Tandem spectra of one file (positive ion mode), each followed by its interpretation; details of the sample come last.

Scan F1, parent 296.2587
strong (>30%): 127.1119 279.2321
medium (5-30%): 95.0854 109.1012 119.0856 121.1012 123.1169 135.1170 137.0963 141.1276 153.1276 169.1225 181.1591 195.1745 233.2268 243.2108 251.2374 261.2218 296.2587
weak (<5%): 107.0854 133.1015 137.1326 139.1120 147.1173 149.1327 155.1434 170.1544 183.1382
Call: The ion is C18H34NO2+. Retention 353 s.
Peaks: 95.0854 C7H11+; 109.1012 C8H13+; 119.0856 C9H11+; 121.1012 C9H13+; 123.1169 C9H15+; 127.1119 C8H15O+; 135.1170 C10H15+; 137.0963 C9H13O+; 141.1276 C9H17O+; 153.1276 C10H17O+; 169.1225 C10H17O2+; 170.1544 C10H20NO+; 181.1591 C12H21O+; 183.1382 C11H19O2+; 195.1745 C13H23O+; 233.2268 C17H29+ (loss of CH5NO2); 243.2108 C18H27+ (loss of 2 H2O + NH3); 251.2374 C17H31O+ (loss of CH3NO); 261.2218 C18H29O+ (loss of H2O + NH3); 279.2321 C18H31O2+ (loss of NH3); 296.2587 precursor

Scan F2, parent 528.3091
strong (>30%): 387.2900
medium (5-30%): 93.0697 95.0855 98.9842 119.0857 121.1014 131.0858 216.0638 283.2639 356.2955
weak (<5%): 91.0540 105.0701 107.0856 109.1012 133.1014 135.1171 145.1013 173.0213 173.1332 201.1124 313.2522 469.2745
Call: Lipid: LPE 22:5 (C27H46NO7P, [M+H]+). The chain is known only by its carbons and double bonds. Retention 431 s.
Peaks: 93.0697 C7H9+; 95.0855 C7H11+; 98.9842 H4O4P+; 105.0701 C8H9+; 107.0856 C8H11+; 109.1012 C8H13+; 119.0857 C9H11+; 121.1014 C9H13+; 131.0858 C10H11+; 133.1014 C10H13+; 173.0213 C3H10O6P+; 216.0638 C5H15NO6P+; 283.2639 C18H35O2+; 356.2955 C24H38NO+; 387.2900 C25H39O3+

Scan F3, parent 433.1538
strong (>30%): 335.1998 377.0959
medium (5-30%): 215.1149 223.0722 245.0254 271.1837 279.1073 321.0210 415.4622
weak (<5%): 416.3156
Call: Unknown. Retention 460 s.

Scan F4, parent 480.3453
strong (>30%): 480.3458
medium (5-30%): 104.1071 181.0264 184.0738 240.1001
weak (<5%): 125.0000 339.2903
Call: Likely formula C24H50NO6P ([M+H]+, ion C24H51NO6P+). Likely class: Glycerophospholipids. Retention 492 s.
Peaks: 104.1071 C5H14NO+; 125.0000 C2H6O4P+; 181.0264 C5H10O5P+; 184.0738 C5H15NO4P+; 240.1001 C8H19NO5P+; 339.2903 C21H39O3+; 480.3458 precursor

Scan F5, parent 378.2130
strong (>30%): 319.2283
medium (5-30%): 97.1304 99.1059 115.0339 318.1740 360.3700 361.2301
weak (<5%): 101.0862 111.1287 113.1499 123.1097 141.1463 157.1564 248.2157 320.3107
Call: Not annotated. Retention 502 s.

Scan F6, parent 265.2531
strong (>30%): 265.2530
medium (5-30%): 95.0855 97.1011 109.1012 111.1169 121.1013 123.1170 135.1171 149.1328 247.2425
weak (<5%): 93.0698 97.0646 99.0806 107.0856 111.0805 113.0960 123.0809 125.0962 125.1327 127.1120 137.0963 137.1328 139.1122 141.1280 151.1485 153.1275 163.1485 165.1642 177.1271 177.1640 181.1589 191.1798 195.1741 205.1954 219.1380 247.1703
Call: The ion is C18H33O+. Likely class: Fatty Acyls. Retention 582 s.
Peaks: 93.0698 C7H9+; 95.0855 C7H11+; 97.0646 C6H9O+; 97.1011 C7H13+; 107.0856 C8H11+; 109.1012 C8H13+; 111.0805 C7H11O+; 111.1169 C8H15+; 121.1013 C9H13+; 123.0809 C8H11O+; 123.1170 C9H15+; 125.0962 C8H13O+; 125.1327 C9H17+; 135.1171 C10H15+; 137.0963 C9H13O+; 137.1328 C10H17+; 139.1122 C9H15O+; 149.1328 C11H17+; 151.1485 C11H19+; 153.1275 C10H17O+; 163.1485 C12H19+; 165.1642 C12H21+; 177.1640 C13H21+ (loss of C5H12O); 181.1589 C12H21O+ (loss of C6H12); 191.1798 C14H23+ (loss of C4H10O); 205.1954 C15H25+ (loss of C3H8O); 247.2425 C18H31+ (loss of H2O); 265.2530 precursor

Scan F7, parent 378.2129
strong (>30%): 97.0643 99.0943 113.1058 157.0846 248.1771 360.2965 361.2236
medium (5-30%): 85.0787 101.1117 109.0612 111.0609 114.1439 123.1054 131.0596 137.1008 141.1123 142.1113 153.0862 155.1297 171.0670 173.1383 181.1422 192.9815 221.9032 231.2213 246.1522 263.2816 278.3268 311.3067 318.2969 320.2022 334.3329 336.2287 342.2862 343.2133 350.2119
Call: No confident match or formula. Retention 779 s.

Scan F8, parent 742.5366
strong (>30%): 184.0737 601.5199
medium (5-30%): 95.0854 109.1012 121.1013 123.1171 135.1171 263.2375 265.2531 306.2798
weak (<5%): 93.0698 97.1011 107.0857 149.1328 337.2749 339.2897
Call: The ion is C41H77NO8P+. Likely class: Glycerophospholipids. Retention 1184 s.
Peaks: 95.0854 C7H11+; 109.1012 C8H13+; 121.1013 C9H13+; 123.1171 C9H15+; 135.1171 C10H15+; 149.1328 C11H17+; 184.0737 C5H15NO4P+; 263.2375 C18H31O+; 265.2531 C18H33O+; 306.2798 C20H36NO+; 337.2749 C21H37O3+; 339.2897 C21H39O3+; 601.5199 C39H69O4+

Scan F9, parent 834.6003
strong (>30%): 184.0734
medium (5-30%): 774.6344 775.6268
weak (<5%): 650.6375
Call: PC 40:6, C48H84NO8P, [M+H]+; phosphatidylcholine by its class-specific fragments. Retention 1214 s.
Peaks: 184.0734 C5H15NO4P+

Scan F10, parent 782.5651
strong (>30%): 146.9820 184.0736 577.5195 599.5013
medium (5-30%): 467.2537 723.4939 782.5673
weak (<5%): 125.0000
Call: The ion is C42H82NNaO8P+. Likely class: Glycerophospholipids. Retention 1240 s.
Peaks: 146.9820 C2H5NaO4P+; 467.2537 C23H41NaO6P+; 599.5013 C37H68NaO4+; 723.4939 C39H73NaO8P+ (loss of C3H9N); 782.5673 precursor

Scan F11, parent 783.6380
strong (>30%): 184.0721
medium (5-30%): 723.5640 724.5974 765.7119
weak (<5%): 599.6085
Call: [M+H]+ of SM 40:3;O2, C45H87N2O6P (rule-based lipid annotation). Retention 1251 s.

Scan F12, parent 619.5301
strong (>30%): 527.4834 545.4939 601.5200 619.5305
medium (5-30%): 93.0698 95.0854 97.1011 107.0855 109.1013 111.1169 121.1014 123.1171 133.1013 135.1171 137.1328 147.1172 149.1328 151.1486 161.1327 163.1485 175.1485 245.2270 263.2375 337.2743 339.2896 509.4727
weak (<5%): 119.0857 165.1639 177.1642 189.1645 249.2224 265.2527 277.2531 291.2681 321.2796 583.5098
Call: The ion is C39H71O5+. Retention 1354 s.
Peaks: 93.0698 C7H9+; 95.0854 C7H11+; 97.1011 C7H13+; 107.0855 C8H11+; 109.1013 C8H13+; 111.1169 C8H15+; 119.0857 C9H11+; 121.1014 C9H13+; 123.1171 C9H15+; 133.1013 C10H13+; 135.1171 C10H15+; 137.1328 C10H17+; 147.1172 C11H15+; 149.1328 C11H17+; 151.1486 C11H19+; 161.1327 C12H17+; 163.1485 C12H19+; 165.1639 C12H21+; 175.1485 C13H19+; 177.1642 C13H21+; 189.1645 C14H21+; 245.2270 C18H29+; 249.2224 C17H29O+; 263.2375 C18H31O+; 265.2527 C18H33O+; 277.2531 C19H33O+; 291.2681 C20H35O+; 321.2796 C21H37O2+; 337.2743 C21H37O3+; 339.2896 C21H39O3+; 509.4727 C36H61O+; 527.4834 C36H63O2+ (loss of C3H8O3); 545.4939 C36H65O3+ (loss of C3H6O2); 583.5098 C39H67O3+ (loss of 2 H2O); 601.5200 C39H69O4+ (loss of H2O); 619.5305 precursor

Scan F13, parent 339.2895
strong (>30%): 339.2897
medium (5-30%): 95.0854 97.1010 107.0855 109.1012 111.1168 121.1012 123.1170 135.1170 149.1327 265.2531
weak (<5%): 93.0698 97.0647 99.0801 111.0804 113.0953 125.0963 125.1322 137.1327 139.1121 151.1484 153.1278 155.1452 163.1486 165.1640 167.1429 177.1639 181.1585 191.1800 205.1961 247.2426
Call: MG 18:1, C21H40O4, [M+H-H2O]+ (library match). (monoacylglycerol). Retention 1356 s.
Peaks: 93.0698 C7H9+; 95.0854 C7H11+; 97.0647 C6H9O+; 97.1010 C7H13+; 99.0801 C6H11O+; 107.0855 C8H11+; 109.1012 C8H13+; 111.0804 C7H11O+; 111.1168 C8H15+; 121.1012 C9H13+; 123.1170 C9H15+; 125.0963 C8H13O+; 125.1322 C9H17+; 135.1170 C10H15+; 137.1327 C10H17+; 139.1121 C9H15O+; 149.1327 C11H17+; 151.1484 C11H19+; 153.1278 C10H17O+; 163.1486 C12H19+; 165.1640 C12H21+; 167.1429 C11H19O+; 177.1639 C13H21+; 181.1585 C12H21O+; 191.1800 C14H23+; 247.2426 C18H31+ (loss of C3H8O3); 265.2531 C18H33O+ (loss of C3H6O2); 339.2897 precursor

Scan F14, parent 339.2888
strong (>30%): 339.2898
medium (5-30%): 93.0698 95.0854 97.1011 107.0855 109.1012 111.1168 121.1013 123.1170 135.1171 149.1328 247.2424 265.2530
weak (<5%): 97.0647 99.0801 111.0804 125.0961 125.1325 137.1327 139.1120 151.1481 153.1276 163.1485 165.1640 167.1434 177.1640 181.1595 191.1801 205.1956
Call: The ion is C21H39O3+. Retention 1402 s.
Peaks: 93.0698 C7H9+; 95.0854 C7H11+; 97.0647 C6H9O+; 97.1011 C7H13+; 99.0801 C6H11O+; 107.0855 C8H11+; 109.1012 C8H13+; 111.0804 C7H11O+; 111.1168 C8H15+; 121.1013 C9H13+; 123.1170 C9H15+; 125.0961 C8H13O+; 135.1171 C10H15+; 137.1327 C10H17+; 139.1120 C9H15O+; 149.1328 C11H17+; 151.1481 C11H19+; 153.1276 C10H17O+; 163.1485 C12H19+; 165.1640 C12H21+; 167.1434 C11H19O+; 177.1640 C13H21+; 181.1595 C12H21O+; 191.1801 C14H23+; 205.1956 C15H25+; 247.2424 C18H31+ (loss of C3H8O3); 265.2530 C18H33O+ (loss of C3H6O2); 339.2898 precursor

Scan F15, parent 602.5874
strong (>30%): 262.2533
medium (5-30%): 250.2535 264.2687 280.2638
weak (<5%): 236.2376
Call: The ion is C40H76NO2+. Likely class: Fatty Acyls. Retention 1424 s.
Peaks: 250.2535 C17H32N+; 262.2533 C18H32N+; 264.2687 C18H34N+; 280.2638 C18H34NO+

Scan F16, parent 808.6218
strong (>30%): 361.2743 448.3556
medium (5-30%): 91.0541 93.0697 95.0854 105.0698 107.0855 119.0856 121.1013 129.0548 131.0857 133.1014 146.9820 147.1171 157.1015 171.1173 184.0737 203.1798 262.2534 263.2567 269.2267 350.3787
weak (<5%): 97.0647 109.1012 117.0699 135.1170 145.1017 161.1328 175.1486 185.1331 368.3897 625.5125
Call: The ion is C47H87NO7P+. Likely class: Glycerophospholipids. Retention 1449 s.
Peaks: 91.0541 C7H7+; 93.0697 C7H9+; 95.0854 C7H11+; 105.0698 C8H9+; 107.0855 C8H11+; 109.1012 C8H13+; 117.0699 C9H9+; 119.0856 C9H11+; 121.1013 C9H13+; 129.0548 C6H9O3+; 131.0857 C10H11+; 133.1014 C10H13+; 135.1170 C10H15+; 147.1171 C11H15+; 157.1015 C12H13+; 161.1328 C12H17+; 171.1173 C13H15+; 184.0737 C5H15NO4P+; 203.1798 C15H23+; 262.2534 C18H32N+; 269.2267 C20H29+; 350.3787 C24H48N+; 361.2743 C23H37O3+; 448.3556 C24H51NO4P+

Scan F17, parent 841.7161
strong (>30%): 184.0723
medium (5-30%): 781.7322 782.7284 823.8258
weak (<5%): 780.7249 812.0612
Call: Lipid: SM 44:2;O2 (C49H97N2O6P, [M+H]+). Sum composition; the individual chains are not resolved. Retention 1453 s.

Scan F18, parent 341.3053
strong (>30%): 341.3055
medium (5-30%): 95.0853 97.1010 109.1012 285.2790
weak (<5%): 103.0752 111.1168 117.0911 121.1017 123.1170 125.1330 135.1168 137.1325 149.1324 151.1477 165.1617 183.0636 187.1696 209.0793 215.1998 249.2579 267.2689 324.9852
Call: The ion is C21H41O3+. Likely class: Glycerolipids. Retention 1511 s.
Peaks: 95.0853 C7H11+; 97.1010 C7H13+; 103.0752 C5H11O2+; 109.1012 C8H13+; 111.1168 C8H15+; 117.0911 C6H13O2+; 121.1017 C9H13+; 123.1170 C9H15+; 125.1330 C9H17+; 135.1168 C10H15+; 137.1325 C10H17+; 149.1324 C11H17+; 151.1477 C11H19+; 215.1998 C13H27O2+; 249.2579 C18H33+ (loss of C3H8O3); 267.2689 C18H35O+ (loss of C3H6O2); 285.2790 C18H37O2+ (loss of C3H4O); 341.3055 precursor

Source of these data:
MS platform: LTQ Velos ETD
Run type: pooled QC
Method: LC-MS/MS lipidomics positive mode
Data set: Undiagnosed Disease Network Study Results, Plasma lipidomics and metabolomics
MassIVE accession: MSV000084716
